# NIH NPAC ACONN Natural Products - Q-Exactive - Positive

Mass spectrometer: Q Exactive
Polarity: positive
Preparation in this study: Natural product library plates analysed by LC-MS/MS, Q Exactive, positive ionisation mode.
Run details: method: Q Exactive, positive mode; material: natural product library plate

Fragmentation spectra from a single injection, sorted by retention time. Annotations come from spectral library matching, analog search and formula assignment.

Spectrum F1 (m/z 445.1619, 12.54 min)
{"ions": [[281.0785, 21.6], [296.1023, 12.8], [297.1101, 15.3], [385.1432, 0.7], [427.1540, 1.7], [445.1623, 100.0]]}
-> Neutral formula C25H26O6 ([M+Na]+); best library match 3-[(7S,8S)-5-hydroxy-2,2,7,8-tetramethyl-6-oxo-7,8-dihydropyrano[3,2-g]chromen-10-yl]-3-phenylpropanoic acid, SMILES c1ccccc1C(CC(=O)O)c1c2c(c(O)c3c1OC(C)C(C)C3=O)C=CC(C)(C)O2.
Peak assignments: 445.1623 precursor | 385.1432 C25H21O4+ (H5NaO2 lost) | 297.1101 C16H18NaO4+ | 296.1023 C16H17NaO4+• | 281.0785 C15H14NaO4+

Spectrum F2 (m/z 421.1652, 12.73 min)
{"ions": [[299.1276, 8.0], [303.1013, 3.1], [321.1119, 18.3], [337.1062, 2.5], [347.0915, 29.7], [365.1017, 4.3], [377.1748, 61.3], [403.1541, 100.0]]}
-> Likely formula C25H24O6 ([M+H]+, ion C25H25O6+).
Peak assignments: 403.1541 C25H23O5+ (H2O lost) | 377.1748 C24H25O4+ (CO2 lost) | 365.1017 C21H17O6+ (C4H8 lost) | 347.0915 C21H15O5+ (C4H10O lost) | 321.1119 C20H17O4+ | 299.1276 C18H19O4+
Candidates for C25H24O6 [M+H]+, with the chance of each: Calophyllic acid, CC1Oc2c3c(c(C(=CC(=O)O)c4ccccc4)c(O)c2C(=O)C1C)OC(C)(C)C=C3: 15% | not listed: 85%

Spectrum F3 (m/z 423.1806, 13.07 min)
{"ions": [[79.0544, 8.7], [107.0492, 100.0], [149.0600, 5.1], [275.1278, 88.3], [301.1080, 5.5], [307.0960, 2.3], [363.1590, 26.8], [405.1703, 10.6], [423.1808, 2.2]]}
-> Likely formula C25H26O6 ([M+H]+, ion C25H27O6+).
Peak assignments: 423.1808 precursor | 405.1703 C25H25O5+ (H2O lost) | 363.1590 C23H23O4+ (C2H4O2 lost) | 275.1278 C16H19O4+ | 149.0600 C9H9O2+ | 107.0492 C7H7O+ | 79.0544 C6H7+
Candidates for C25H26O6 [M+H]+, with the chance of each: CC1Oc2c3c(c(C(CC(=O)O)c4ccccc4)c(O)c2C(=O)C1C)OC(C)(C)C=C3: 19% | CC1Oc2c(c(O)c3c(c2C(CC(=O)O)c2ccccc2)OC(C)(C)C=C3)C(=O)C1C: 19% | not listed: 62%

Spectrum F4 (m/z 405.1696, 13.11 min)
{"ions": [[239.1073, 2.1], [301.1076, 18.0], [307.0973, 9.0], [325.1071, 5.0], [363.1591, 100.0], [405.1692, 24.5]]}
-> Ion formula C25H25O5+; adduct and structure open.
Peak assignments: 405.1692 precursor | 363.1591 C23H23O4+ (C2H2O lost) | 325.1071 C19H17O5+ (C6H8 lost) | 307.0973 C19H15O4+ (C6H10O lost) | 301.1076 C17H17O5+
Candidates for C25H26O6 [M+H-H2O]+, with the chance of each: CC1Oc2c(c(O)c3c(c2C(CC(=O)O)c2ccccc2)OC(C)(C)C=C3)C(=O)C1C: 11% | CC1Oc2c3c(c(C(CC(=O)O)c4ccccc4)c(O)c2C(=O)C1C)OC(C)(C)C=C3: 6% | not listed: 83%

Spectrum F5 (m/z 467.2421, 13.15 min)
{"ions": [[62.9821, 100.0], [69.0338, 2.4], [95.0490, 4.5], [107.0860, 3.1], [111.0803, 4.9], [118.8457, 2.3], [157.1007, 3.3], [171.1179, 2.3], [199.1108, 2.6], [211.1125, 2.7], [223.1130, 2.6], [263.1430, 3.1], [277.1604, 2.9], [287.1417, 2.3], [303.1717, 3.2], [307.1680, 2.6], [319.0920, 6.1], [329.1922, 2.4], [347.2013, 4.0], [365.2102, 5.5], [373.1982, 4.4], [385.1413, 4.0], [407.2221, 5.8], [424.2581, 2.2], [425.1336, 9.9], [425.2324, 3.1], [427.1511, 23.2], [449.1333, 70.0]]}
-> No annotation.

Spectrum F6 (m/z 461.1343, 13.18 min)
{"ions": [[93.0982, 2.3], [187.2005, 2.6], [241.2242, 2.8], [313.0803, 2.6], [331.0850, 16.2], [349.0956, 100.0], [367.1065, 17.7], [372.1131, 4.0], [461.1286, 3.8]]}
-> Not annotated.

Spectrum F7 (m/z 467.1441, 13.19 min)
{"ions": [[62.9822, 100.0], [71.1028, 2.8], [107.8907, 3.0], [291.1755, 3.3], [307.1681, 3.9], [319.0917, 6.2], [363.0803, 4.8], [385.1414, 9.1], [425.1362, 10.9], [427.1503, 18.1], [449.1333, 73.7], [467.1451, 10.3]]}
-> Not annotated.

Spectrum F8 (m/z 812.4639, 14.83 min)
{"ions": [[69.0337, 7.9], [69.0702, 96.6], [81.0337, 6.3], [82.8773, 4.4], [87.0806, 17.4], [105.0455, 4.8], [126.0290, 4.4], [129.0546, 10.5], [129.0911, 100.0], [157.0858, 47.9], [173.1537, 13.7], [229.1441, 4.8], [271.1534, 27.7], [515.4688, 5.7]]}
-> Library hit: CCC(C)C(OC(C)=O)C(=O)OC(C(=O)OC(C(=O)OC(C(=O)OC(C(=O)OCC(O)C(O)C(O)C(O)CO)C(C)CC)C(C)CC)C(C)CC)C(C)CC; C38H66O17; [M+NH4]+. Stereochemistry is not determined.
Peak assignments: 271.1534 C14H23O5+ | 229.1441 C12H21O4+ | 173.1537 C10H21O2+ | 157.0858 C8H13O3+ | 129.0911 C7H13O2+ | 129.0546 C6H9O3+ | 87.0806 C5H11O+ | 81.0337 C5H5O+ | 69.0702 C5H9+ | 69.0337 C4H5O+

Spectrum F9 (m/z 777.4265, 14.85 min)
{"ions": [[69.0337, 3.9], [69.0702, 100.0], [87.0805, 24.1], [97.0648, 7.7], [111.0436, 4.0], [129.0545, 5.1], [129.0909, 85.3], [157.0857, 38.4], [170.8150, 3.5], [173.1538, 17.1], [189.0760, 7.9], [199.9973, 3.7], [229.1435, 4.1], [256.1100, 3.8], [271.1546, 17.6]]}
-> Ion formula C38H65O16+; adduct and structure open.
Peak assignments: 271.1546 C14H23O5+ | 229.1435 C12H21O4+ | 189.0760 C8H13O5+ | 173.1538 C10H21O2+ | 157.0857 C8H13O3+ | 129.0909 C7H13O2+ | 129.0545 C6H9O3+ | 97.0648 C6H9O+ | 87.0805 C5H11O+ | 69.0702 C5H9+

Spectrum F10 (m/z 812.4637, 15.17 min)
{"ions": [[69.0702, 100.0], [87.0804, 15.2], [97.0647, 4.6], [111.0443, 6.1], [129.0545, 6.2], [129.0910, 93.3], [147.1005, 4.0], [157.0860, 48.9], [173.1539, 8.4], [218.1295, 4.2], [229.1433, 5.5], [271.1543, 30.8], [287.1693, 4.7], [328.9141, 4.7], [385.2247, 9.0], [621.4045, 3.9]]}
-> C38H66O17, [M+NH4]+, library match (level 2). SMILES CCC(C)C(OC(C)=O)C(=O)OC(C(=O)OC(C(=O)OC(C(=O)OC(C(=O)OCC(O)C(O)C(O)C(O)CO)C(C)CC)C(C)CC)C(C)CC)C(C)CC.
Peak assignments: 271.1543 C14H23O5+ | 229.1433 C12H21O4+ | 173.1539 C10H21O2+ | 157.0860 C8H13O3+ | 129.0910 C7H13O2+ | 129.0545 C6H9O3+ | 111.0443 C6H7O2+ | 97.0647 C6H9O+ | 87.0804 C5H11O+ | 69.0702 C5H9+

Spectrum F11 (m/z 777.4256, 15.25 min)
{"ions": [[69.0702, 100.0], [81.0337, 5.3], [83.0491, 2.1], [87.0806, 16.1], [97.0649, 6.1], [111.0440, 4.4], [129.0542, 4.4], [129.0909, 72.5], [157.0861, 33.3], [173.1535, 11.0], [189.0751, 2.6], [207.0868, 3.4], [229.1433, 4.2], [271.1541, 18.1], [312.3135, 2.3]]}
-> Ion formula C38H65O16+; adduct and structure open. Class: Peptidomimetics.
Peak assignments: 271.1541 C14H23O5+ | 229.1433 C12H21O4+ | 173.1535 C10H21O2+ | 157.0861 C8H13O3+ | 129.0909 C7H13O2+ | 129.0542 C6H9O3+ | 111.0440 C6H7O2+ | 97.0649 C6H9O+ | 87.0806 C5H11O+ | 81.0337 C5H5O+ | 69.0702 C5H9+

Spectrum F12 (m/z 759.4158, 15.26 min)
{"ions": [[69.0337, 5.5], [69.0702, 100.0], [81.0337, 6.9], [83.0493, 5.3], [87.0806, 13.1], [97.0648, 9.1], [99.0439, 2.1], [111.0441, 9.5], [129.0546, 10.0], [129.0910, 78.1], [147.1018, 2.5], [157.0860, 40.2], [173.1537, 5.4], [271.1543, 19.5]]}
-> Tentative composition C38H63O15+.
Peak assignments: 271.1543 C14H23O5+ | 173.1537 C10H21O2+ | 157.0860 C8H13O3+ | 129.0910 C7H13O2+ | 129.0546 C6H9O3+ | 111.0441 C6H7O2+ | 97.0648 C6H9O+ | 87.0806 C5H11O+ | 83.0493 C5H7O+ | 81.0337 C5H5O+ | 69.0702 C5H9+ | 69.0337 C4H5O+

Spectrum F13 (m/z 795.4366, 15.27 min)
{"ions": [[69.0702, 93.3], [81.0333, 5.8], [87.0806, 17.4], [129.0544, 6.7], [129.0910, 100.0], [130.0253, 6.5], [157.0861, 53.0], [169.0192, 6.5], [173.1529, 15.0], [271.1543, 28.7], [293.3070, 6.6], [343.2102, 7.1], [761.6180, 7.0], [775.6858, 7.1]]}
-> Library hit: C(O)(C(O)CO)C(O)C(O)COC(=O)C(OC(=O)C(OC(=O)C(OC(=O)C(OC(=O)C(OC(C)=O)C(C)CC)C(C)CC)C(C)CC)C(C)CC)C(C)CC; C38H66O17; [M+H]+.
Peak assignments: 271.1543 C14H23O5+ | 173.1529 C10H21O2+ | 157.0861 C8H13O3+ | 129.0910 C7H13O2+ | 129.0544 C6H9O3+ | 87.0806 C5H11O+ | 81.0333 C5H5O+ | 69.0702 C5H9+

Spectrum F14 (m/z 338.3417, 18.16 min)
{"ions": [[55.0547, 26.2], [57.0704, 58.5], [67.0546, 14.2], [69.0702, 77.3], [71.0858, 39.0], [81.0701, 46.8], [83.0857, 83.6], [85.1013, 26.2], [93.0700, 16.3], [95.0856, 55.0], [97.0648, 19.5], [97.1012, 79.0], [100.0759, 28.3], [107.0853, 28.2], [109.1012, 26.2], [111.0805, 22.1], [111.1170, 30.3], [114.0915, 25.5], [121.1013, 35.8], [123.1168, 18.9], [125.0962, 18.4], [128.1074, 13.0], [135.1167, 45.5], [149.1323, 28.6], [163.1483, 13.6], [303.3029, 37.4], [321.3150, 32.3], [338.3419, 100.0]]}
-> C22H43NO, seen as [M+H]+: FA 22:1 amide.
Peak assignments: 338.3419 precursor | 321.3150 C22H41O+ (NH3 lost) | 163.1483 C12H19+ | 149.1323 C11H17+ | 135.1167 C10H15+ | 128.1074 C7H14NO+ | 125.0962 C8H13O+ | 123.1168 C9H15+ | 121.1013 C9H13+ | 114.0915 C6H12NO+ | 111.1170 C8H15+ | 111.0805 C7H11O+ | 109.1012 C8H13+ | 107.0853 C8H11+ | 100.0759 C5H10NO+ | 97.1012 C7H13+ | 97.0648 C6H9O+ | 95.0856 C7H11+ | 93.0700 C7H9+ | 85.1013 C6H13+ | 83.0857 C6H11+ | 81.0701 C6H9+ | 71.0858 C5H11+ | 69.0702 C5H9+ | 67.0546 C5H7+ | 57.0704 C4H9+ | 55.0547 C4H7+
